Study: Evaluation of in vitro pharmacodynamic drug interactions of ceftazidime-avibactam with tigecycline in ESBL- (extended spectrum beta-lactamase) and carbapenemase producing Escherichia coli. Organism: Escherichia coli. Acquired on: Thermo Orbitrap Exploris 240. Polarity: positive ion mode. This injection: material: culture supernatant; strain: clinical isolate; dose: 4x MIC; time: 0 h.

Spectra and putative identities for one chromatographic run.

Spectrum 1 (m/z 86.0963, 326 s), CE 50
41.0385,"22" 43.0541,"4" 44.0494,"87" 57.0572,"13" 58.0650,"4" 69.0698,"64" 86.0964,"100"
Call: Composition C5H12N+; not identified further.

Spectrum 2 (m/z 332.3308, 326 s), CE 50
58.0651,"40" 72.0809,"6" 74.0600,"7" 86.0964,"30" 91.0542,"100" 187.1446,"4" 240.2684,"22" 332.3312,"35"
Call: Composition C23H42N+; not identified further.

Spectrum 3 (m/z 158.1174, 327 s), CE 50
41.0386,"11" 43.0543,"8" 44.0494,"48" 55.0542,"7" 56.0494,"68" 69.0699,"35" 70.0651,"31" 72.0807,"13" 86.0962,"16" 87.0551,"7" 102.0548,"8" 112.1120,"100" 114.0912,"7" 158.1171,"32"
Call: C8H16NO2+; most likely C8H15NO2 as [M+H]+. No structure assigned. Likely class: Carboxylic acids and derivatives.
Candidates for C8H15NO2 [M+H]+, with the chance of each: 2-(ethenylamino)-4-methylpentanoic acid, C=CNC(CC(C)C)C(=O)O, p=0.15; 2-methyl-4-(2-methylpropyl)-1,3-oxazolidin-5-one, CC(C)CC1NC(C)OC1=O, p=0.09; 2-(pentylideneamino)propanoic acid, CCCCC=NC(C)C(=O)O, p=0.06; C=CNC(C(=O)O)C(C)CC (in silico), p=0.05; other, p=0.65

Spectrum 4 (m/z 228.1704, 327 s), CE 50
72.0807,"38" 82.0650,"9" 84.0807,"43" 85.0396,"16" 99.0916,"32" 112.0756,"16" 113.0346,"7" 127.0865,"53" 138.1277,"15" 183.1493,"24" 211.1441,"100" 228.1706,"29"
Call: Composition C11H22N3O2+; not identified further. Likely class: Carboxylic acids and derivatives.

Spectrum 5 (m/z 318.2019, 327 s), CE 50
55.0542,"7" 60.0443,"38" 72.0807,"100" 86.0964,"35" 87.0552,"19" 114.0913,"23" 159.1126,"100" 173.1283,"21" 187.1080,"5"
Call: C14H28N3O5+; most likely C14H27N3O5 as [M+H]+. No structure assigned. Likely class: Carboxylic acids and derivatives.
Candidates for C14H27N3O5 [M+H]+, with the chance of each: Ser-Val-Leu, CC(C)CC(NC(=O)C(NC(=O)C(N)CO)C(C)C)C(=O)O, p=0.12; Ser-Leu-Val, CC(C)CC(NC(=O)C(N)CO)C(=O)NC(C(=O)O)C(C)C, p=0.06; Ser-Val-Ile, CCC(C)C(NC(=O)C(NC(=O)C(N)CO)C(C)C)C(=O)O, p=0.04; other, p=0.78

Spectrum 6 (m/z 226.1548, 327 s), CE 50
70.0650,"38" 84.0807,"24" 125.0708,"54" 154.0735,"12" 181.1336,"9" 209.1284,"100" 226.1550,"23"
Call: Composition C11H20N3O2+; not identified further.

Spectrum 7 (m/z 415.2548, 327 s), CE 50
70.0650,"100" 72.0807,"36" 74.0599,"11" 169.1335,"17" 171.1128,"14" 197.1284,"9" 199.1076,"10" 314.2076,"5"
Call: C19H35N4O6+; most likely C19H34N4O6 as [M+H]+. No structure assigned. Likely class: Polypeptides.
Candidates for C19H34N4O6 [M+H]+, with the chance of each: CC(C)C(NC(=O)C(NC(=O)C1CCCN1C(=O)C(N)C(C)O)C(C)C)C(=O)O (in silico), p=0.21; other, p=0.79

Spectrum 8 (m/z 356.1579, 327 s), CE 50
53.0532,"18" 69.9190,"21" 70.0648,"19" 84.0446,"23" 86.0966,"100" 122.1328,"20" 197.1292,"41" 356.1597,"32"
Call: C14H27KN3O5+; most likely C14H27N3O5 as [M+K]+. No structure assigned. This ion alone may not settle the call.

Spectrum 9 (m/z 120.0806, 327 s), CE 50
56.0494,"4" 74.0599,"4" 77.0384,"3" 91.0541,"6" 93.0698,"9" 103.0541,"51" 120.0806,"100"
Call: Composition C8H10N+; not identified further. Possibly formed in the source.

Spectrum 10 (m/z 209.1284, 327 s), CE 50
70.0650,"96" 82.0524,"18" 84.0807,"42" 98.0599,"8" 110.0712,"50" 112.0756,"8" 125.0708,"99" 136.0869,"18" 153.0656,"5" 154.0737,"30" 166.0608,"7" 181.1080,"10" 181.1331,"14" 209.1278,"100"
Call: Composition C11H17N2O2+; not identified further. Likely class: Carboxylic acids and derivatives. Possibly formed in the source.

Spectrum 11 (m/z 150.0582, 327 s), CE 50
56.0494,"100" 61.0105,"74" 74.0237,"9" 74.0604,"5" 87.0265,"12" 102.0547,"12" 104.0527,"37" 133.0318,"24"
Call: Level 2: Methionine | C5H11NO2S | [M+H]+ | CSCCC(N)C(=O)O

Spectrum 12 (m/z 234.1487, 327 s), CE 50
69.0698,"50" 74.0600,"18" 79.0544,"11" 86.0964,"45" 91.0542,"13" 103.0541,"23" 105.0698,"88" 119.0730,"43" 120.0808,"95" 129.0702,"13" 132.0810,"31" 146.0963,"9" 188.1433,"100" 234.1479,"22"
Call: Composition C14H20NO2+; not identified further.

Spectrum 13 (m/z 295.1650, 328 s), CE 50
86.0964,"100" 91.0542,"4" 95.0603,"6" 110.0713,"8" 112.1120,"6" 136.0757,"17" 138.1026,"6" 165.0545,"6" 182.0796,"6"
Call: H-Leu-Tyr-OH, CC(C)CC(N)C(=O)NC(Cc1ccc(O)cc1)C(=O)O or a close isomer (C15H22N2O4, [M+H]+). Likely class: Carboxylic acids and derivatives.
Candidates for C15H22N2O4 [M+H]+, with the chance of each: H-Leu-Tyr-OH, CC(C)CC(N)C(=O)NC(Cc1ccc(O)cc1)C(=O)O, p=0.29; Ile-Tyr, CCC(C)C(N)C(=O)NC(Cc1ccc(O)cc1)C(=O)O, p=0.14; other, p=0.57

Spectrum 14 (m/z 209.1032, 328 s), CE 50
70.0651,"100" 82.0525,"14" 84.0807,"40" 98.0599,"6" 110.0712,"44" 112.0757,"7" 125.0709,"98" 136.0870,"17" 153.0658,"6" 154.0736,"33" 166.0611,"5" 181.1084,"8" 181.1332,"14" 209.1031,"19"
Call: Composition C9H13N4O2+; not identified further.

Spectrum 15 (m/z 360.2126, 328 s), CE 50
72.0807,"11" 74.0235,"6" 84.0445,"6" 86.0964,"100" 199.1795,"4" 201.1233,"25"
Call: C16H30N3O6+; most likely C16H29N3O6 as [M+H]+. No structure assigned.

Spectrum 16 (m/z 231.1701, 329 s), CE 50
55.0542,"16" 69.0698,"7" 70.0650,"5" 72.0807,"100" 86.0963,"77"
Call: [M+H]+ of ValylIsoleucine (C11H22N2O3); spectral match. CCC(C)C(NC(=O)C(N)C(C)C)C(=O)O No standard was run, so an isomer is possible.

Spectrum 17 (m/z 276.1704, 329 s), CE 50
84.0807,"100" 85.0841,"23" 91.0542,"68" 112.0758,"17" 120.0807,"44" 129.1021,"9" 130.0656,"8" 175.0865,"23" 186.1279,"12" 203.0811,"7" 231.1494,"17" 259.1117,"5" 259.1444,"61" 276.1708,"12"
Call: C15H22N3O2+; most likely C15H21N3O2 as [M+H]+. No structure assigned. Likely class: Carboxylic acids and derivatives.
Candidates for C15H21N3O2 [M+H]+, with the chance of each: 3-(4-aminobutyl)-6-benzylpiperazine-2,5-dione, NCCCCC1NC(=O)C(Cc2ccccc2)NC1=O, p=0.17; CC(C)(N)CC1NC(=O)C(Cc2ccccc2)NC1=O (in silico), p=0.05; other, p=0.78

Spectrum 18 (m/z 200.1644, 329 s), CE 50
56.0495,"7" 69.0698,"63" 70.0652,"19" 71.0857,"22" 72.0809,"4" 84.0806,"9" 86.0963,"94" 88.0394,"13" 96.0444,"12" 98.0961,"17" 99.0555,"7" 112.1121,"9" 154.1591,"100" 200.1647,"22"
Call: C11H22NO2+; most likely C11H21NO2 as [M+H]+. No structure assigned.

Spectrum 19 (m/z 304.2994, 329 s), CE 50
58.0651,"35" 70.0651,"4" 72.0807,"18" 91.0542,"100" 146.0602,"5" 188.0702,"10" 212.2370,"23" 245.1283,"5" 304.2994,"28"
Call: Benzododecinium, CCCCCCCCCCCC[N+](C)(C)Cc1ccccc1 or a close isomer (C21H38N, [M]+).
Candidates for C21H38N [M]+, with the chance of each: Benzododecinium, CCCCCCCCCCCC[N+](C)(C)Cc1ccccc1, p=0.94; other, p=0.06

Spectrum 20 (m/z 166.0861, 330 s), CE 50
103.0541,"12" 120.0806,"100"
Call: Level 2: Phenylalanine | C9H11NO2 | [M+H]+ | C(c1ccccc1)C(N)C(=O)O Isomers are not excluded.

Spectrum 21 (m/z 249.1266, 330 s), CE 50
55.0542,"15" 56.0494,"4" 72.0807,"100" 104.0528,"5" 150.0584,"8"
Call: Level 2: C10H20N2O3S | [M+H]+ | CSCCC(NC(=O)C(N)C(C)C)C(=O)O

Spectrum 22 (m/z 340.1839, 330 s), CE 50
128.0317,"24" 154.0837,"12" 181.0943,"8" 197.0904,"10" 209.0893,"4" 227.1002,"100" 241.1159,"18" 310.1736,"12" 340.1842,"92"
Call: C14H27N3NaO5+; most likely C14H27N3O5 as [M+Na]+. No structure assigned.
Candidates for C14H27N3O5 [M+Na]+, with the chance of each: Val-Ser-Leu, CC(C)CC(NC(=O)C(CO)NC(=O)C(N)C(C)C)C(=O)O, p=0.13; Val-Ser-Ile, CCC(C)C(NC(=O)C(CO)NC(=O)C(N)C(C)C)C(=O)O, p=0.05; Ser-Val-Leu, CC(C)CC(NC(=O)C(NC(=O)C(N)CO)C(C)C)C(=O)O, p=0.04; other, p=0.78

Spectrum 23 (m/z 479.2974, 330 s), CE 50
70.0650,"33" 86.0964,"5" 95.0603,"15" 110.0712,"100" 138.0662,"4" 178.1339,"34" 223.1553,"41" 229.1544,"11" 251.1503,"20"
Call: Composition C23H39N6O5+; not identified further.

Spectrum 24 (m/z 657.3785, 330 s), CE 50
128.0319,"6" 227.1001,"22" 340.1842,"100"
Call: Composition C28H54N6NaO10+; not identified further.

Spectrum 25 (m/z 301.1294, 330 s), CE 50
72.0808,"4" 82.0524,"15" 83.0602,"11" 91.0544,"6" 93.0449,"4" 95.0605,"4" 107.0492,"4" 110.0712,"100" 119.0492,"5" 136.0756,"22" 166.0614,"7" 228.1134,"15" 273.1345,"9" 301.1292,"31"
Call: C15H17N4O3+; most likely C15H16N4O3 as [M+H]+. No structure assigned. Likely class: Carboxylic acids and derivatives.
Candidates, with the chance of each: O=C1NC(Cc2cnc[nH]2)C(=O)NC1Cc1ccc(O)cc1 as [M+H]+ (in silico), p=0.19; YH dipeptide, NC(Cc1ccc(O)cc1)C(=O)NC(Cc1cnc[nH]1)C(=O)O as [M+H-H2O]+, p=0.05; other, p=0.76

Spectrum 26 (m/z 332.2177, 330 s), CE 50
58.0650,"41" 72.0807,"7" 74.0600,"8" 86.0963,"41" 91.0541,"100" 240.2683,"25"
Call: C15H30N3O5+; most likely C15H29N3O5 as [M+H]+. No structure assigned.
Candidates for C15H29N3O5 [M+H]+, with the chance of each: Ile-Thr-Val, CCC(C)C(N)C(=O)NC(C(=O)NC(C(=O)O)C(C)C)C(C)O, p=0.50; Leu-Thr-Val, CC(C)CC(N)C(=O)NC(C(=O)NC(C(=O)O)C(C)C)C(C)O, p=0.08; other, p=0.42

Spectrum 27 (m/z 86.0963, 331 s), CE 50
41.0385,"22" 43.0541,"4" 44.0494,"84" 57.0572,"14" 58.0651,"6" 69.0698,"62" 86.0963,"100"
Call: Composition C5H12N+; not identified further.

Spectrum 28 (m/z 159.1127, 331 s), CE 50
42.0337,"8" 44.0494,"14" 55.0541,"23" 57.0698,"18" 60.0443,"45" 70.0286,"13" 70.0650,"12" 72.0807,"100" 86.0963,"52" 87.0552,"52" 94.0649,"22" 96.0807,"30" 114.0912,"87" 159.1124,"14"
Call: Composition C7H15N2O2+; not identified further.

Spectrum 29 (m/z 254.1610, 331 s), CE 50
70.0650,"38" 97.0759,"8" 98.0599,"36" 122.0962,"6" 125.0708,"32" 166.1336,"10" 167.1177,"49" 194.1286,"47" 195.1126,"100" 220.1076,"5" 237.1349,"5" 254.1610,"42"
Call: Composition C11H20N5O2+; not identified further.

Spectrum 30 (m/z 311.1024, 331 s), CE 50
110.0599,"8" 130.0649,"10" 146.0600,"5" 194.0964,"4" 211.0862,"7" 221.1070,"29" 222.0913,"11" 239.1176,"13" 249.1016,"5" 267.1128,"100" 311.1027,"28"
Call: C17H15N2O4+; most likely C17H14N2O4 as [M+H]+. No structure assigned.

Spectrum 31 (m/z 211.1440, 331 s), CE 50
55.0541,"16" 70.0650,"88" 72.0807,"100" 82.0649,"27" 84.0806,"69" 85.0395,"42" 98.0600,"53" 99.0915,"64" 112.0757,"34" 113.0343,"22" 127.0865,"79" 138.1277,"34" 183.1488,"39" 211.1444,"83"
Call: Composition C11H19N2O2+; not identified further.

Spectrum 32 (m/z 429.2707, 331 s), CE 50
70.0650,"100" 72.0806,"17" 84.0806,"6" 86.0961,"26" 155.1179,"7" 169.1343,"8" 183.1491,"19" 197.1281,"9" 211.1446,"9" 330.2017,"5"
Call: C20H37N4O6+; most likely C20H36N4O6 as [M+H]+. No structure assigned.
Candidates for C20H36N4O6 [M+H]+, with the chance of each: CCC(C)C(NC(=O)C1CCCN1C(=O)C(N)C(C)C)C(=O)NC(C(=O)O)C(C)O (in silico), p=0.08; CC(C)CC(NC(=O)C1CCCN1C(=O)C(N)C(C)C)C(=O)NC(C(=O)O)C(C)O (in silico), p=0.04; other, p=0.88

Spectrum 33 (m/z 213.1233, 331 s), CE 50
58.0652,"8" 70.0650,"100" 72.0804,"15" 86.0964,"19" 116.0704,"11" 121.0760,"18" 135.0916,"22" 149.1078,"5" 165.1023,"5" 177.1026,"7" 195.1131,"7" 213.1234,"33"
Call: Composition C10H17N2O3+; not identified further. Possibly formed in the source.
